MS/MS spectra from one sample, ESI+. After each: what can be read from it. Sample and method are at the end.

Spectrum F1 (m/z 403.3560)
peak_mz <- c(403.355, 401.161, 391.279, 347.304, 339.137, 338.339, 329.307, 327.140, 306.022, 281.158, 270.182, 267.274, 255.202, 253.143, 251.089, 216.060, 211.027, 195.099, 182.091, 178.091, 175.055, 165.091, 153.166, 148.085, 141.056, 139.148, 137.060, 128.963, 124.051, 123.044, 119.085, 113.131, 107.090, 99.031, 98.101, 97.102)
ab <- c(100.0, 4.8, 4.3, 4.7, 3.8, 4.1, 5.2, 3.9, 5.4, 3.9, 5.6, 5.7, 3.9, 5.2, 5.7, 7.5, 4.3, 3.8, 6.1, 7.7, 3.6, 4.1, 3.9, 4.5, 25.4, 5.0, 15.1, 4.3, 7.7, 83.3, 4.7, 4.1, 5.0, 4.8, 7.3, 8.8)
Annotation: Ion C27H47O2+, likely [M+H]+ of C27H46O2; structure open. (p = 0.90). Retention time: 735 s.
Assigned peaks: 97.102 C7H13+ | 119.085 C9H11+ | 123.044 C7H7O2+ | 137.060 C8H9O2+ | 139.148 C10H19+ | 165.091 C10H13O2+ | 403.355 C27H47O2+ precursor

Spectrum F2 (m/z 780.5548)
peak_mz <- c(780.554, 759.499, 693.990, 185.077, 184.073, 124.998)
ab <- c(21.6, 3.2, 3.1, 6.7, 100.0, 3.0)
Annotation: PC 36:5, C44H78NO8P, [M+H]+; phosphatidylcholine by its class-specific fragments. Retention time: 737 s.
Assigned peaks: 184.073 C5H15NO4P+ | 780.554 C44H79NO8P+ precursor

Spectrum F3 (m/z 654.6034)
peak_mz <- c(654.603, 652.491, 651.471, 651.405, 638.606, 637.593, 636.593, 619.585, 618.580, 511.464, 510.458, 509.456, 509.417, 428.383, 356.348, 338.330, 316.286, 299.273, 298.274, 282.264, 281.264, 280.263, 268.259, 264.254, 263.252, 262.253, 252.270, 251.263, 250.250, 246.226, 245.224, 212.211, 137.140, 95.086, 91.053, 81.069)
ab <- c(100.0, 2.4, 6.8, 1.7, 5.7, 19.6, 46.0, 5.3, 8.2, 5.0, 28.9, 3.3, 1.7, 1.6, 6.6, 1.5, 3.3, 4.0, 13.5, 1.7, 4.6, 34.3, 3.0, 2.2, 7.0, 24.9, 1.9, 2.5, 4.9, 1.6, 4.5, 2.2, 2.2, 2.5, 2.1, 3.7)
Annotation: Ion C40H80NO5+, likely [M+H]+ of C40H79NO5; structure open. (p = 0.98). Retention time: 741 s.
Assigned peaks: 81.069 C6H9+ | 91.053 C7H7+ | 95.086 C7H11+ | 262.253 C18H32N+ | 280.263 C18H34NO+ | 298.274 C18H36NO2+ | 299.273 C22H35+ | 509.456 C32H61O4+ | 618.580 C40H76NO3+ | 636.593 C40H78NO4+ | 654.603 C40H80NO5+ precursor

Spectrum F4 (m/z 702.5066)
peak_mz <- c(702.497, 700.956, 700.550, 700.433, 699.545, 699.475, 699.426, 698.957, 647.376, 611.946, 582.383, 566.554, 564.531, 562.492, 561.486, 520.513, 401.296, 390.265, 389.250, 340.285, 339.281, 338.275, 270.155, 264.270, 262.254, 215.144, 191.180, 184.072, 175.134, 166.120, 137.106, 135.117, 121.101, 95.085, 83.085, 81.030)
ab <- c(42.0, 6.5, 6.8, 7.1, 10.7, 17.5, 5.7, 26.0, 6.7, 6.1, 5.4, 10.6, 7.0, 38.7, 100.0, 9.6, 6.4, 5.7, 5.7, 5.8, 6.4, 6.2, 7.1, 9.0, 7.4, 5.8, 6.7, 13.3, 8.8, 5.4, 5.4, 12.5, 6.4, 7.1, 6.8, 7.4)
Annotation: The ion is C38H73NO8P+. Likely class: Glycerophospholipids. (p = 0.97). Retention time: 759 s.
Assigned peaks: 83.085 C6H11+ | 95.085 C7H11+ | 121.101 C9H13+ | 135.117 C10H15+ | 184.072 C5H15NO4P+ | 340.285 C20H38NO3+ | 561.486 C36H65O4+ | 702.497 C38H73NO8P+ precursor

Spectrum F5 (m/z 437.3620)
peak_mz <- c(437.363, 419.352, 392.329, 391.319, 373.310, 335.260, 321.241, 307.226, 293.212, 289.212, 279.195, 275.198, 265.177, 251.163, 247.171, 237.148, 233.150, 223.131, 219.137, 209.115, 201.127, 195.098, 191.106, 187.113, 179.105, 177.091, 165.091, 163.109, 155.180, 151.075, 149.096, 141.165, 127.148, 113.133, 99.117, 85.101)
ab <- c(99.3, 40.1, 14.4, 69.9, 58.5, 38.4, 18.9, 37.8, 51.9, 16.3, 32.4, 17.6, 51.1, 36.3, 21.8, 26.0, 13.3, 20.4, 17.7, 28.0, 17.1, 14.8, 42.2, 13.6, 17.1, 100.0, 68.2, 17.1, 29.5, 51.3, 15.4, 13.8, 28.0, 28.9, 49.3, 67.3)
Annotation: Best ion formula, uncertain: C27H49O4+. (p = 0.63). Retention time: 762 s.
Assigned peaks: 85.101 C6H13+ | 99.117 C7H15+ | 113.133 C8H17+ | 127.148 C9H19+ | 149.096 C10H13O+ | 151.075 C9H11O2+ | 155.180 C11H23+ | 165.091 C10H13O2+ | 177.091 C11H13O2+ | 191.106 C12H15O2+ | 201.127 C14H17O+ | 219.137 C14H19O2+ | 223.131 C13H19O3+ | 237.148 C14H21O3+ | 251.163 C15H23O3+ | 279.195 C17H27O3+ | 307.226 C19H31O3+ | 321.241 C20H33O3+ | 373.310 C25H41O2+ | 391.319 C25H43O3+ | 419.352 C27H47O3+ | 437.363 C27H49O4+ precursor

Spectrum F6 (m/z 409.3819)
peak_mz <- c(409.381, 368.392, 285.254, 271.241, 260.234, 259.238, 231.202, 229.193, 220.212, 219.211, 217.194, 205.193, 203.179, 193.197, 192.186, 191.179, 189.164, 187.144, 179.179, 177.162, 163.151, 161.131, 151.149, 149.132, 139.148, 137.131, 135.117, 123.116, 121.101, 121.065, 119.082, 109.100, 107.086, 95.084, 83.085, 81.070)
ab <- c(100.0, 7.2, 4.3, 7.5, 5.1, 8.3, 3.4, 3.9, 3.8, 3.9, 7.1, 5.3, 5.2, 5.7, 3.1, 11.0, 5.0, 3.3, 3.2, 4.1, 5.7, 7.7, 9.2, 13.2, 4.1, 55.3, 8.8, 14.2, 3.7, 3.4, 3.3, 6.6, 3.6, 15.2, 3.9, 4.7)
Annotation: The ion is C30H49+. (p = 0.99). Retention time: 791 s.
Assigned peaks: 81.070 C6H9+ | 83.085 C6H11+ | 95.084 C7H11+ | 107.086 C8H11+ | 109.100 C8H13+ | 121.101 C9H13+ | 123.116 C9H15+ | 135.117 C10H15+ | 137.131 C10H17+ | 139.148 C10H19+ | 149.132 C11H17+ | 177.162 C13H21+ | 179.179 C13H23+ | 189.164 C14H21+ | 191.179 C14H23+ | 203.179 C15H23+ | 217.194 C16H25+ | 219.211 C16H27+ | 271.241 C20H31+ | 409.381 C30H49+ precursor
Ranked candidates: C=C(C)C1CCC2(C)CCC3(C)C(CCC4C5(C)CCC(=C(C)C)C5CCC43C)C12 as [M+H]+ (0.13) | 3-Epilupeol, C=C(C)C1CCC2(C)CCC3(C)C(CCC4C5(C)CCC(O)C(C)(C)C5CCC43C)C12 as [M+H-H2O]+ (0.06) | none of these (0.81)

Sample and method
Source: Mus musculus
Acquired on: maXis
Study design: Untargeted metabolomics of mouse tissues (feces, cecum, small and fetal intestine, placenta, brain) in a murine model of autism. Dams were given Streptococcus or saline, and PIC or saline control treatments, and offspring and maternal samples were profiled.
Study: CalTech murine model autism study
